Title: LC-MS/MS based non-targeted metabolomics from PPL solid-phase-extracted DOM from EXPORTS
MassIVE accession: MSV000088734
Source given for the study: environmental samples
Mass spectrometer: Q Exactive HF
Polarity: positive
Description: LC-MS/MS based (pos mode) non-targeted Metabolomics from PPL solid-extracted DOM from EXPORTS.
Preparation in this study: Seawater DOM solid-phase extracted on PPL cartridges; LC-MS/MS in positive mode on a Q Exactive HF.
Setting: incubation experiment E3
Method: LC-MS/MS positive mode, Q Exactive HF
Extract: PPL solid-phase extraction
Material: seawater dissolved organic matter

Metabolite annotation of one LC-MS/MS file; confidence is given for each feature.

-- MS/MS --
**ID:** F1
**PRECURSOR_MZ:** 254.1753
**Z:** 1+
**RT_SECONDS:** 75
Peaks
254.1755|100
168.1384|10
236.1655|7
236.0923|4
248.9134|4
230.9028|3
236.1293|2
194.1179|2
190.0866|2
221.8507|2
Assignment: Ion formula C14H24NO3+; adduct and structure open. This ion alone may not settle the call. Estimated probability 0.98.
Peak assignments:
- 168.1384 = C10H18NO+
- 194.1179 = C11H16NO2+
- 236.1655 = C14H22NO2+
- 254.1755 = C14H24NO3+ (precursor)

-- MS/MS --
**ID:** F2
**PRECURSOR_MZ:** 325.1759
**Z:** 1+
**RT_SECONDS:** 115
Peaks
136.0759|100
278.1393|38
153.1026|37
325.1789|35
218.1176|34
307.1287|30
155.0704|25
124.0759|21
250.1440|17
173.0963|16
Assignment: Best ion formula, uncertain: C16H25N2O5+. Estimated probability 0.60.
Peak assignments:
- 124.0759 = C7H10NO+
- 136.0759 = C8H10NO+
- 153.1026 = C8H13N2O+
- 155.0704 = C8H11O3+
- 173.0963 = C12H13O+
- 218.1176 = C13H16NO2+
- 250.1440 = C14H20NO3+
- 278.1393 = C15H20NO4+
- 325.1789 = C16H25N2O5+ (precursor)

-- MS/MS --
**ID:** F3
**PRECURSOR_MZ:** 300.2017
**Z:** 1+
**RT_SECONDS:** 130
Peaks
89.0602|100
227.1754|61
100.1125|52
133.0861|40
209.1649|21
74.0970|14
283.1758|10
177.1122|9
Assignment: Ion formula C12H30NO7+; adduct and structure open. Estimated probability 1.00.
Peak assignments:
- 89.0602 = C4H9O2+
- 133.0861 = C6H13O3+
- 283.1758 = C12H27O7+

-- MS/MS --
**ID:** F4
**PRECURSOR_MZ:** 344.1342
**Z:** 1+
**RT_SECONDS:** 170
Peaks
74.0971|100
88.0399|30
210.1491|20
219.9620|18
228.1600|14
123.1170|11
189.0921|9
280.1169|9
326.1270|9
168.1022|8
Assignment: Likely formula C15H21NO8 ([M+H]+, ion C15H22NO8+). Estimated probability 0.86.
Peak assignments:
- 74.0971 = C4H12N+
- 88.0399 = C3H6NO2+
- 123.1170 = C9H15+
- 168.1022 = C9H14NO2+
- 189.0921 = C12H13O2+
- 210.1491 = C12H20NO2+
- 228.1600 = C12H22NO3+

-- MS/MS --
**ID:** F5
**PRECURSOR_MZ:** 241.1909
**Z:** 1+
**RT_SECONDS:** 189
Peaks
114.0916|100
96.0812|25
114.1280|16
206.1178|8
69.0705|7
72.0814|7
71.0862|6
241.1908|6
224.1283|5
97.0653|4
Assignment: Best ion formula, uncertain: C13H25N2O2+. Estimated probability 0.66.
Peak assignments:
- 69.0705 = C5H9+
- 71.0862 = C5H11+
- 72.0814 = C4H10N+
- 96.0812 = C6H10N+
- 97.0653 = C6H9O+
- 114.0916 = C6H12NO+
- 114.1280 = C7H16N+
- 241.1908 = C13H25N2O2+ (precursor)

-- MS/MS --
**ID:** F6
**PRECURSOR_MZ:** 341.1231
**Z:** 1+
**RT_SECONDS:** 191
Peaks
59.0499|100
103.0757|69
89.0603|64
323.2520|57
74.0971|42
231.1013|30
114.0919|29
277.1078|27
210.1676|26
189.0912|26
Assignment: Likely formula C16H20O8 ([M+H]+, ion C16H21O8+). Estimated probability 0.96.
Peak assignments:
- 59.0499 = C3H7O+
- 89.0603 = C4H9O2+
- 103.0757 = C5H11O2+
- 189.0912 = C12H13O2+
- 231.1013 = C14H15O3+
- 277.1078 = C15H17O5+

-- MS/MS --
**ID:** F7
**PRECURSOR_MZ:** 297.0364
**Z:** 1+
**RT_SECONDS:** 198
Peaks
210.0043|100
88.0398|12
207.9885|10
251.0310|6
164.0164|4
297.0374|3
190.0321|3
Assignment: Likely formula C12H12N2O3S2 ([M+H]+, ion C12H13N2O3S2+). Estimated probability 0.98.
Peak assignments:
- 88.0398 = C3H6NO2+
- 164.0164 = C8H6NOS+
- 207.9885 = C9H6NOS2+
- 210.0043 = C9H8NOS2+
- 251.0310 = C11H11N2OS2+
- 297.0374 = C12H13N2O3S2+ (precursor)

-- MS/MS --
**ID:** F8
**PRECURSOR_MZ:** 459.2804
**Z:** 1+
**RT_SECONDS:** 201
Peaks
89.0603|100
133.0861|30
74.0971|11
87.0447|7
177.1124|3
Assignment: C20H42O11, seen as [M+H]+; assigned to decaethylene glycol, OCCOCCOCCOCCOCCOCCOCCOCCOCCOCCO. Estimated probability 0.90.
Structure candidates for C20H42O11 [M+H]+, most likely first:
- 0.90 decaethylene glycol, OCCOCCOCCOCCOCCOCCOCCOCCOCCOCCO
- 0.10 something else
Peak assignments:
- 87.0447 = C4H7O2+
- 89.0603 = C4H9O2+ from *CCOCCO
- 133.0861 = C6H13O3+ from *CCOCCOCCO

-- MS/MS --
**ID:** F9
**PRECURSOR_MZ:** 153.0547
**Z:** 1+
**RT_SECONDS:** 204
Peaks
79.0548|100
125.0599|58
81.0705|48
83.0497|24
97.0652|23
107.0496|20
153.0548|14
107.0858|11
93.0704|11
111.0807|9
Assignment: Ion formula C8H9O3+; adduct and structure open. Estimated probability 1.00.
Peak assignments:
- 79.0548 = C6H7+
- 81.0705 = C6H9+
- 83.0497 = C5H7O+
- 97.0652 = C6H9O+
- 107.0496 = C7H7O+
- 125.0599 = C7H9O2+
- 153.0548 = C8H9O3+ (precursor)

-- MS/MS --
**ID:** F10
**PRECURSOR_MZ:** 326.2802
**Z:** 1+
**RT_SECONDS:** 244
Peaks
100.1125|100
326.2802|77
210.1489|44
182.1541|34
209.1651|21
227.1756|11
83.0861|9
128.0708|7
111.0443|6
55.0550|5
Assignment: Likely formula C18H35N3O2 ([M+H]+, ion C18H36N3O2+). Estimated probability 0.82.
Structure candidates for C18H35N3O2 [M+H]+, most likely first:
- 0.13 C=CCCCCNC(=O)CCCCC(=O)NCCCCCCN (in silico)
- 0.87 something else
Peak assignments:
- 55.0550 = C4H7+
- 83.0861 = C6H11+
- 100.1125 = C6H14N+
- 111.0443 = C6H7O2+
- 128.0708 = C6H10NO2+
- 182.1541 = C11H20NO+
- 209.1651 = C12H21N2O+
- 210.1489 = C12H20NO2+
- 227.1756 = C12H23N2O2+
- 326.2802 = C18H36N3O2+ (precursor)

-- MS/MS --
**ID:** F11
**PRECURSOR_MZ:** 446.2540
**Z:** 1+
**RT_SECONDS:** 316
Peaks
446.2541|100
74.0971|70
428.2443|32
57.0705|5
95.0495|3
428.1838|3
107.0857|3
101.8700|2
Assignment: Level 4: C25H35NO6 | [M+H]+.
Peak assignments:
- 57.0705 = C4H9+
- 74.0971 = C4H12N+
- 95.0495 = C6H7O+
- 428.2443 = C25H34NO5+
- 446.2541 = C25H36NO6+ (precursor)

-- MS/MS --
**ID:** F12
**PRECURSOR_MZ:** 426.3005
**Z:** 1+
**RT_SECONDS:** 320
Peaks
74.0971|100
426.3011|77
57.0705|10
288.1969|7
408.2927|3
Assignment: Ion formula C27H40NO3+; adduct and structure open. Estimated probability 0.97.
Peak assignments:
- 57.0705 = C4H9+
- 74.0971 = C4H12N+
- 288.1969 = C18H26NO2+
- 426.3011 = C27H40NO3+ (precursor)

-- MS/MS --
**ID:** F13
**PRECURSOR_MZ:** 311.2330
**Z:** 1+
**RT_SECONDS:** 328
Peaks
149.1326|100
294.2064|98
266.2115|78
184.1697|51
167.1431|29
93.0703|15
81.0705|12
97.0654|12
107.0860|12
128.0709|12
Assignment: Best ion formula, uncertain: C17H31N2O3+. Estimated probability 0.82.
Peak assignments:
- 81.0705 = C6H9+
- 93.0703 = C7H9+
- 97.0654 = C6H9O+
- 107.0860 = C8H11+
- 128.0709 = C6H10NO2+
- 149.1326 = C11H17+
- 167.1431 = C11H19O+
- 184.1697 = C11H22NO+
- 266.2115 = C16H28NO2+
- 294.2064 = C17H28NO3+

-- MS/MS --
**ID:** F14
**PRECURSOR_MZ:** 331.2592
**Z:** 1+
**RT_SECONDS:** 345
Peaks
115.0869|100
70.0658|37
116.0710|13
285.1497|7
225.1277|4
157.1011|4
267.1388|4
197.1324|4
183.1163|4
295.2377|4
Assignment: Likely formula C17H34N2O4 ([M+H]+, ion C17H35N2O4+). Estimated probability 0.98.
Peak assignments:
- 70.0658 = C4H8N+
- 115.0869 = C5H11N2O+
- 116.0710 = C5H10NO2+
- 157.1011 = C12H13+

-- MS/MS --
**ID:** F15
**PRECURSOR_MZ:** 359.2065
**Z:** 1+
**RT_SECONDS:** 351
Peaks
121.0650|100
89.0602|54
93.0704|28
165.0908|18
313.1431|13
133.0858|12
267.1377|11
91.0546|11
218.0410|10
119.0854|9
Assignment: Likely formula C18H30O7 ([M+H]+, ion C18H31O7+). Estimated probability 0.95.
Structure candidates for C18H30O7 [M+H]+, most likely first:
- 0.44 OCCOCCOCCOCCOCCOCCOc1ccccc1
- 0.56 something else
Peak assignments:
- 89.0602 = C4H9O2+
- 91.0546 = C7H7+
- 93.0704 = C7H9+
- 119.0854 = C9H11+
- 121.0650 = C8H9O+
- 133.0858 = C6H13O3+
- 165.0908 = C10H13O2+

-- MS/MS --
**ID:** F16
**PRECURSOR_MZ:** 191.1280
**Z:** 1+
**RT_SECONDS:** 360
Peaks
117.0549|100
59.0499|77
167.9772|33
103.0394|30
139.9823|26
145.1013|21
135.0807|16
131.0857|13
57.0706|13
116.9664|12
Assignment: Likely formula C9H18O4 ([M+H]+, ion C9H19O4+). Estimated probability 0.91.
Peak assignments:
- 57.0706 = C4H9+
- 59.0499 = C3H7O+
- 103.0394 = C4H7O3+
- 117.0549 = C5H9O3+

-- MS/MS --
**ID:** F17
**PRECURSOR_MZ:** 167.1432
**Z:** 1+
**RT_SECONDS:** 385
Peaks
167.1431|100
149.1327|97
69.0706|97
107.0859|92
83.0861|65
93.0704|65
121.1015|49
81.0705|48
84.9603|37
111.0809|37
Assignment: Ion formula C11H19O+; adduct and structure open. Estimated probability 1.00.
Peak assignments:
- 69.0706 = C5H9+
- 81.0705 = C6H9+
- 83.0861 = C6H11+
- 93.0704 = C7H9+
- 107.0859 = C8H11+
- 111.0809 = C7H11O+
- 121.1015 = C9H13+
- 149.1327 = C11H17+
- 167.1431 = C11H19O+ (precursor)

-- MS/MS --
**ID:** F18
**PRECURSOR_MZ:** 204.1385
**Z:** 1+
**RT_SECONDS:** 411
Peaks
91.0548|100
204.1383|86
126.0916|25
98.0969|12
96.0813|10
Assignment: Likely formula C13H17NO ([M+H]+, ion C13H18NO+). Estimated probability 0.96.
Peak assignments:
- 91.0548 = C7H7+
- 96.0813 = C6H10N+
- 98.0969 = C6H12N+
- 126.0916 = C7H12NO+
- 204.1383 = C13H18NO+ (precursor)

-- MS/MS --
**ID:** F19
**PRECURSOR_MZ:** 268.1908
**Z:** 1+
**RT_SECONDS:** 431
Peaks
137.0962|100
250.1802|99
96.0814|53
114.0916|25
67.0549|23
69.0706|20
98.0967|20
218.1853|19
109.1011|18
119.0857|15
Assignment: Likely formula C15H25NO3 ([M+H]+, ion C15H26NO3+). Estimated probability 0.85.
Structure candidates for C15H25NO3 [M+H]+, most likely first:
- 0.31 2-[1-[(2-oxoazepan-1-yl)methyl]cyclohexyl]acetic acid, O=C(O)CC1(CN2CCCCCC2=O)CCCCC1
- 0.69 something else
Peak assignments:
- 67.0549 = C5H7+
- 69.0706 = C5H9+
- 96.0814 = C6H10N+
- 98.0967 = C6H12N+
- 109.1011 = C8H13+
- 114.0916 = C6H12NO+
- 119.0857 = C9H11+
- 137.0962 = C9H13O+
- 250.1802 = C15H24NO2+

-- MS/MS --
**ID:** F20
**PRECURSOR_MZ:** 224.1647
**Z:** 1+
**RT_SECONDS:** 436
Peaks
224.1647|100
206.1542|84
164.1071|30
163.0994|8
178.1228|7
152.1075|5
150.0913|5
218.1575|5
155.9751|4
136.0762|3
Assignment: Likely formula C13H21NO2 ([M+H]+, ion C13H22NO2+). Estimated probability 0.86.
Peak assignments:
- 150.0913 = C9H12NO+
- 152.1075 = C9H14NO+
- 164.1071 = C10H14NO+
- 178.1228 = C11H16NO+
- 206.1542 = C13H20NO+
- 224.1647 = C13H22NO2+ (precursor)
